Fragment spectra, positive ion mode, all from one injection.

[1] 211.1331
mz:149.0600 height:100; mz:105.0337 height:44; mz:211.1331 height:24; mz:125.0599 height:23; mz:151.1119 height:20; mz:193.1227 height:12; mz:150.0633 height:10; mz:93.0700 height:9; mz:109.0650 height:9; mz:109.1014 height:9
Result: Ion formula C12H19O3+; adduct and structure open. Confidence 1.00. RT 3.2 min.
Annotated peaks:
- 93.0700 = C7H9+
- 105.0337 = C7H5O+
- 109.0650 = C7H9O+
- 109.1014 = C8H13+
- 125.0599 = C7H9O2+ (loss of C5H10O)
- 149.0600 = C9H9O2+ (loss of C3H10O)
- 151.1119 = C10H15O+ (loss of C2H4O2)
- 193.1227 = C12H17O2+ (loss of H2O)
- 211.1331 = C12H19O3+ (precursor)

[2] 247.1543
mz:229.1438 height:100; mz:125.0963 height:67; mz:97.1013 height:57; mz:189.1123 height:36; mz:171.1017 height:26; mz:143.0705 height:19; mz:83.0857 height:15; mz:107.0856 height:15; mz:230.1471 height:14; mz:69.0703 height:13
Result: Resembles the [M+H]+ spectrum of Azelaic acid (O=C(O)CCCCCCCC(=O)O, m/z 189.1121); the precursor differs by +C3H6O. That gives C12H22O5 ([M+H]+). Treat the relationship as a lead only. RT 3.2 min.
Annotated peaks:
- 69.0703 = C5H9+
- 83.0857 = C6H11+
- 97.1013 = C7H13+
- 107.0856 = C8H11+
- 125.0963 = C8H13O+
- 171.1017 = C9H15O3+ (loss of C3H8O2)
- 229.1438 = C12H21O4+ (loss of H2O)

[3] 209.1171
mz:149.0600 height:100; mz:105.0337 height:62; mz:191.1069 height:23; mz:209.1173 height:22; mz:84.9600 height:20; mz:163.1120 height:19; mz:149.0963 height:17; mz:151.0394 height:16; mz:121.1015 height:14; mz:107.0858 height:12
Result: Ion formula C12H17O3+; adduct and structure open. Confidence 1.00. RT 3.2 min.
Annotated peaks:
- 105.0337 = C7H5O+
- 107.0858 = C8H11+
- 121.1015 = C9H13+ (loss of C3H4O3)
- 149.0600 = C9H9O2+ (loss of C3H8O)
- 149.0963 = C10H13O+ (loss of C2H4O2)
- 151.0394 = C8H7O3+ (loss of C4H10)
- 163.1120 = C11H15O+ (loss of CH2O2)
- 191.1069 = C12H15O2+ (loss of H2O)
- 209.1173 = C12H17O3+ (precursor)

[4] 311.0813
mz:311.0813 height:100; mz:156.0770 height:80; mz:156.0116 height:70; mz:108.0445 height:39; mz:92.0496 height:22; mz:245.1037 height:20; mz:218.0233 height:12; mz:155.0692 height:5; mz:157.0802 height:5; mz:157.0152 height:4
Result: Putatively Sulfadimethoxine (C12H14N4O4S, [M+H]+): c1(OC)nc(NS(=O)(=O)c2ccc(N)cc2)cc(OC)n1 Could also be Sulfadoxine (COc1ncnc(NS(=O)(=O)c2ccc(N)cc2)c1OC). RT 3.2 min.
Annotated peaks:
- 92.0496 = C6H6N+
- 108.0445 = C6H6NO+
- 156.0116 = C6H6NO2S+
- 156.0770 = C6H10N3O2+
- 218.0233 = C6H8N3O4S+ (loss of C6H7N)
- 245.1037 = C12H13N4O2+ (loss of H2O2S)
- 311.0813 = C12H15N4O4S+ (precursor)

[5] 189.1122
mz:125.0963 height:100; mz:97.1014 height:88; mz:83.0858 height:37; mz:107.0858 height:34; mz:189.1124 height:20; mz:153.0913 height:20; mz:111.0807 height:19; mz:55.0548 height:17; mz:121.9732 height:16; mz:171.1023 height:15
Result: Ion formula C9H17O4+; adduct and structure open. Possibly formed in the source. Confidence 1.00. RT 3.3 min.
Annotated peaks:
- 55.0548 = C4H7+
- 83.0858 = C6H11+
- 97.1014 = C7H13+ (loss of C2H4O4)
- 107.0858 = C8H11+ (loss of CH6O4)
- 111.0807 = C7H11O+ (loss of C2H6O3)
- 125.0963 = C8H13O+ (loss of CH2O2 + H2O)
- 153.0913 = C9H13O2+ (loss of 2 H2O)
- 171.1023 = C9H15O3+ (loss of H2O)
- 189.1124 = C9H17O4+ (precursor)

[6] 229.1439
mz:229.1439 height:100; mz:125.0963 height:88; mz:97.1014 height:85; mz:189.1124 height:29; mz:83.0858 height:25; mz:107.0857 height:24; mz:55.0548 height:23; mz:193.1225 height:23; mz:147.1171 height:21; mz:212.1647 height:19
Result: Ion formula C12H21O4+; adduct and structure open. Confidence 0.99. RT 3.3 min.
Ranked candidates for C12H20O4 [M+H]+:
- 1,5-dioxacyclotetradecane-6,14-dione, O=C1CCCCCCCC(=O)OCCCO1, p=0.38
- 2-methyl-1,4-dioxacyclotridecane-5,13-dione, CC1COC(=O)CCCCCCCC(=O)O1, p=0.12
- something else, p=0.50
Annotated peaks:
- 55.0548 = C4H7+
- 83.0858 = C6H11+
- 97.1014 = C7H13+
- 107.0857 = C8H11+
- 125.0963 = C8H13O+
- 147.1171 = C11H15+ (loss of CH6O4)
- 189.1124 = C9H17O4+ (loss of C3H4)
- 193.1225 = C12H17O2+ (loss of 2 H2O)
- 229.1439 = C12H21O4+ (precursor)

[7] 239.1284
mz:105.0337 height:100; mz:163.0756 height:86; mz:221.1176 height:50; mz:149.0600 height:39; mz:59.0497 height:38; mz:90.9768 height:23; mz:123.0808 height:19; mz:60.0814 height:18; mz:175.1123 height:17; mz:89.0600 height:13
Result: Tentative composition C13H19O4+. Confidence 0.71. RT 3.3 min.
Annotated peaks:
- 59.0497 = C3H7O+
- 89.0600 = C4H9O2+
- 105.0337 = C7H5O+
- 123.0808 = C8H11O+
- 149.0600 = C9H9O2+ (loss of C4H10O2)
- 163.0756 = C10H11O2+ (loss of C3H8O2)
- 175.1123 = C12H15O+ (loss of CH2O2 + H2O)
- 221.1176 = C13H17O3+ (loss of H2O)

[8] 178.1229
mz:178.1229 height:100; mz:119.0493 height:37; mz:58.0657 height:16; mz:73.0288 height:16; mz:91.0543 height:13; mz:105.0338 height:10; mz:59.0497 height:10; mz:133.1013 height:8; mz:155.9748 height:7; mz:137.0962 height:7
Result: Ion formula C11H16NO+; adduct and structure open. Confidence 1.00. RT 3.3 min.
Ranked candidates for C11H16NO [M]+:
- trimethyl(phenacyl)azanium, C[N+](C)(C)CC(=O)c1ccccc1, p=0.40
- (2-formylphenyl)methyl-trimethylazanium, C[N+](C)(C)Cc1ccccc1C=O, p=0.14
- (3-formylphenyl)methyl-trimethylazanium, C[N+](C)(C)Cc1cccc(C=O)c1, p=0.10
- (4-formylphenyl)methyl-trimethylazanium, C[N+](C)(C)Cc1ccc(C=O)cc1, p=0.03
- something else, p=0.33
Annotated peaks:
- 58.0657 = C3H8N+
- 59.0497 = C3H7O+
- 91.0543 = C7H7+ (loss of C4H9NO)
- 105.0338 = C7H5O+ (loss of C4H11N)
- 119.0493 = C8H7O+ (loss of C3H9N)
- 133.1013 = C10H13+ (loss of CH3NO)
- 137.0962 = C9H13O+ (loss of C2H3N)
- 178.1229 = C11H16NO+ (precursor)

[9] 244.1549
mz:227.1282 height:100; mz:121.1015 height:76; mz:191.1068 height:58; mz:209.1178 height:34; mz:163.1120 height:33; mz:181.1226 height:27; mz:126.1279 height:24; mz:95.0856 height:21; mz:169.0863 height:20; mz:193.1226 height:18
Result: Ion formula C12H22NO4+; adduct and structure open. Confidence 1.00. RT 3.3 min.
Annotated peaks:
- 95.0856 = C7H11+
- 121.1015 = C9H13+
- 163.1120 = C11H15O+ (loss of CH7NO3)
- 169.0863 = C9H13O3+ (loss of C3H9NO)
- 181.1226 = C11H17O2+ (loss of CH5NO2)
- 191.1068 = C12H15O2+ (loss of 2 H2O + NH3)
- 209.1178 = C12H17O3+ (loss of H2O + NH3)
- 227.1282 = C12H19O4+ (loss of NH3)

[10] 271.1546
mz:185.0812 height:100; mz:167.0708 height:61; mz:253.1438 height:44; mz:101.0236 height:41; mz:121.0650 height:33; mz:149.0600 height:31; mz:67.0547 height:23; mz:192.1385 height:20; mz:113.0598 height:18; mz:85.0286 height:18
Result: Best formula C14H22O5 as [M+H]+; not identified further. RT 3.3 min.
Annotated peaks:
- 67.0547 = C5H7+
- 85.0286 = C4H5O2+
- 101.0236 = C4H5O3+
- 113.0598 = C6H9O2+
- 121.0650 = C8H9O+
- 149.0600 = C9H9O2+
- 167.0708 = C9H11O3+
- 185.0812 = C9H13O4+ (loss of C5H10O)
- 253.1438 = C14H21O4+ (loss of H2O)

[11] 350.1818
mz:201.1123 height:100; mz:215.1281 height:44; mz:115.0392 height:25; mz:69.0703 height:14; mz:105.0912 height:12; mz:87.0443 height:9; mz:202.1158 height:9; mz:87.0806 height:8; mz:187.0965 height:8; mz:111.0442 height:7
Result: C15H28NO8+; most likely C15H24O8 as [M+NH4]+. No structure assigned. Confidence 0.98. RT 3.3 min.
Ranked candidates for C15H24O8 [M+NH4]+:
- CC(C)(COC(=O)CCCC(=O)O)COC(=O)CCCC(=O)O (in silico), p=0.09
- COC(=O)CCC(=O)OCC(C)(C)COC(=O)CCC(=O)OC (in silico), p=0.04
- something else, p=0.87
Annotated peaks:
- 69.0703 = C5H9+
- 87.0443 = C4H7O2+
- 87.0806 = C5H11O+
- 105.0912 = C5H13O2+
- 111.0442 = C6H7O2+
- 115.0392 = C5H7O3+
- 187.0965 = C9H15O4+
- 201.1123 = C10H17O4+
- 215.1281 = C11H19O4+

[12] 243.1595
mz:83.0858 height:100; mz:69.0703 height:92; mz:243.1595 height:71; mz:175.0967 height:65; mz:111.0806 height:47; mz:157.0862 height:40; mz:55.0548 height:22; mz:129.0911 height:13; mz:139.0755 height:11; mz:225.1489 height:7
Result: Ion formula C13H23O4+; adduct and structure open. Confidence 0.99. RT 3.4 min.
Annotated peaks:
- 55.0548 = C4H7+
- 69.0703 = C5H9+
- 83.0858 = C6H11+
- 111.0806 = C7H11O+
- 129.0911 = C7H13O2+
- 139.0755 = C8H11O2+
- 157.0862 = C8H13O3+ (loss of C5H10O)
- 175.0967 = C8H15O4+ (loss of C5H8)
- 225.1489 = C13H21O3+ (loss of H2O)
- 243.1595 = C13H23O4+ (precursor)

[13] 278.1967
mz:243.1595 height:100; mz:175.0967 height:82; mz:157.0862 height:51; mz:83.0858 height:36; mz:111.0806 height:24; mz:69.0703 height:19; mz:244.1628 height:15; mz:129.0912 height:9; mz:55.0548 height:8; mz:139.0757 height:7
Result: C13H28NO5+; most likely C13H24O5 as [M+NH4]+. No structure assigned. Confidence 1.00. RT 3.5 min.
Ranked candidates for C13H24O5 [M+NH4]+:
- CC(C)(CO)COC(=O)CCCCCCC(=O)O (in silico), p=0.17
- 8-(5-hydroxypentoxy)-8-oxooctanoic acid, O=C(O)CCCCCCC(=O)OCCCCCO, p=0.08
- something else, p=0.75
Annotated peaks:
- 55.0548 = C4H7+
- 69.0703 = C5H9+
- 83.0858 = C6H11+
- 111.0806 = C7H11O+
- 129.0912 = C7H13O2+
- 139.0757 = C8H11O2+
- 175.0967 = C8H15O4+
- 243.1595 = C13H23O4+ (loss of H2O + NH3)

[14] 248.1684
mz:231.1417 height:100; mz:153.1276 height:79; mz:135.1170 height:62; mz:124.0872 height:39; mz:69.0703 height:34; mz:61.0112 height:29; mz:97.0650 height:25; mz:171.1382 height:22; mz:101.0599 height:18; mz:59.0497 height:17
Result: Ion formula C12H26NO2S+; adduct and structure open. Confidence 0.98. RT 3.5 min.
Annotated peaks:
- 59.0497 = C3H7O+
- 61.0112 = C2H5S+
- 69.0703 = C5H9+
- 97.0650 = C6H9O+
- 101.0599 = C5H9O2+
- 135.1170 = C10H15+
- 153.1276 = C10H17O+ (loss of C2H9NOS)
- 171.1382 = C10H19O2+ (loss of C2H7NS)
- 231.1417 = C12H23O2S+ (loss of NH3)

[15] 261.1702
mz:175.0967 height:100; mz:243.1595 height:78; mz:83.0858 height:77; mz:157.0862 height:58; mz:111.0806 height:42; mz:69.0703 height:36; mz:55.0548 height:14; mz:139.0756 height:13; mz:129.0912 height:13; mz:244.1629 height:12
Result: C13H25O5+; most likely C13H24O5 as [M+H]+. No structure assigned. Confidence 0.95. RT 3.5 min.
Ranked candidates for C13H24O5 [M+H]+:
- 10-(3-hydroxypropoxy)-10-oxodecanoic acid, O=C(O)CCCCCCCCC(=O)OCCCO (in silico), p=0.17
- something else, p=0.83
Annotated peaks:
- 55.0548 = C4H7+
- 69.0703 = C5H9+
- 83.0858 = C6H11+
- 111.0806 = C7H11O+
- 129.0912 = C7H13O2+
- 139.0756 = C8H11O2+
- 157.0862 = C8H13O3+
- 175.0967 = C8H15O4+ (loss of C5H10O)
- 243.1595 = C13H23O4+ (loss of H2O)

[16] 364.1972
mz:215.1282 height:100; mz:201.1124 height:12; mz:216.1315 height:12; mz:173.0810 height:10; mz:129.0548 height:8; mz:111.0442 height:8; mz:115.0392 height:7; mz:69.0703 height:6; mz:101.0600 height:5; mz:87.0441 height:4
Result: C16H30NO8+; most likely C16H26O8 as [M+NH4]+. No structure assigned. Class: Carboxylic acids and derivatives. Confidence 0.99. RT 3.5 min.
Annotated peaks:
- 69.0703 = C5H9+
- 87.0441 = C4H7O2+
- 101.0600 = C5H9O2+
- 111.0442 = C6H7O2+
- 115.0392 = C5H7O3+
- 129.0548 = C6H9O3+
- 173.0810 = C8H13O4+
- 201.1124 = C10H17O4+
- 215.1282 = C11H19O4+

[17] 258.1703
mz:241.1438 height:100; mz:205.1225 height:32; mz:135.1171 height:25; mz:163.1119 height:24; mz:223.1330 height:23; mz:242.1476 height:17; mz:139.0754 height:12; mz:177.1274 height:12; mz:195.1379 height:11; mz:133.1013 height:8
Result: C13H24NO4+; most likely C13H20O4 as [M+NH4]+. No structure assigned. Confidence 0.98. RT 3.5 min.
Annotated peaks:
- 133.1013 = C10H13+
- 135.1171 = C10H15+
- 139.0754 = C8H11O2+
- 163.1119 = C11H15O+ (loss of C2H9NO3)
- 177.1274 = C12H17O+ (loss of CH7NO3)
- 195.1379 = C12H19O2+ (loss of CH5NO2)
- 205.1225 = C13H17O2+ (loss of 2 H2O + NH3)
- 223.1330 = C13H19O3+ (loss of H2O + NH3)
- 241.1438 = C13H21O4+ (loss of NH3)

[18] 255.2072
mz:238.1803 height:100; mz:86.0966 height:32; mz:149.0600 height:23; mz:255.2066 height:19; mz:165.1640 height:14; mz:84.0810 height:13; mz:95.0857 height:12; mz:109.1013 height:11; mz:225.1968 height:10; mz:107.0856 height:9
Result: Tentative composition C14H27N2O2+. Confidence 0.59. RT 3.6 min.
Annotated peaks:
- 84.0810 = C5H10N+
- 86.0966 = C5H12N+
- 95.0857 = C7H11+
- 107.0856 = C8H11+
- 109.1013 = C8H13+
- 165.1640 = C12H21+ (loss of C2H6N2O2)
- 225.1968 = C13H25N2O+ (loss of CH2O)
- 238.1803 = C14H24NO2+ (loss of NH3)
- 255.2066 = C14H27N2O2+ (precursor)

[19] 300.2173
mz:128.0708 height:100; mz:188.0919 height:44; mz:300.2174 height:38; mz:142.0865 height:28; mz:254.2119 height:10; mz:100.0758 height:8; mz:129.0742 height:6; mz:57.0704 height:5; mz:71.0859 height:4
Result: C16H30NO4+; most likely C16H29NO4 as [M+H]+. No structure assigned. Confidence 0.98. RT 3.6 min.
Ranked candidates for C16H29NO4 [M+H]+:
- 4-(2-ethylhexoxy)-4-oxo-2-pyrrolidin-1-ylbutanoic acid, CCCCC(CC)COC(=O)CC(C(=O)O)N1CCCC1, p=0.22
- CCCCC(CC)COC(=O)CCN1CCCC1C(=O)O (in silico), p=0.08
- something else, p=0.70
Annotated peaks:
- 57.0704 = C4H9+
- 71.0859 = C5H11+
- 100.0758 = C5H10NO+
- 128.0708 = C6H10NO2+
- 142.0865 = C7H12NO2+
- 188.0919 = C8H14NO4+
- 254.2119 = C15H28NO2+ (loss of CH2O2)
- 300.2174 = C16H30NO4+ (precursor)

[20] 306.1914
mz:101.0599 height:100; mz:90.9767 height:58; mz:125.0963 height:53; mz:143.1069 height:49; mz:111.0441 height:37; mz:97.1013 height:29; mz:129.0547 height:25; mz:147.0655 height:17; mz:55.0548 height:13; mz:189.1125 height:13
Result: C14H28NO6+; most likely C14H24O6 as [M+NH4]+. No structure assigned. Confidence 0.94. RT 3.6 min.
Ranked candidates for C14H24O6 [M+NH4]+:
- 2-butyl-2-ethyl-3,3-dihydroxy-1,4-dioxecane-5,10-dione, CCCCC1(CC)OC(=O)CCCCC(=O)OC1(O)O, p=0.08
- Mono(2-ethyl-5-carboxypentyl) adipate, CCC(CCCC(=O)O)COC(=O)CCCCC(=O)O, p=0.07
- 2-hydroxy-2-(5-hydroxyheptyl)-1,3-dioxonane-4,9-dione, CCC(O)CCCCC1(O)OC(=O)CCCCC(=O)O1, p=0.05
- 2-hydroxy-2-(7-hydroxyheptan-3-yl)-1,3-dioxonane-4,9-dione, CCC(CCCCO)C1(O)OC(=O)CCCCC(=O)O1, p=0.05
- O=C(O)CCCCCCCOC(=O)CCCCC(=O)O (in silico), p=0.04
- something else, p=0.71
Annotated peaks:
- 55.0548 = C4H7+
- 97.1013 = C7H13+
- 101.0599 = C5H9O2+
- 111.0441 = C6H7O2+
- 125.0963 = C8H13O+
- 129.0547 = C6H9O3+
- 143.1069 = C8H15O2+
- 147.0655 = C6H11O4+
- 189.1125 = C9H17O4+

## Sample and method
Organism: Mus musculus
Mass spectrometer: Q Exactive
Sample: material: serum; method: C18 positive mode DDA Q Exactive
Study: Maternal Infant Mouse Antibiotics
Tags: antibiotics, milk
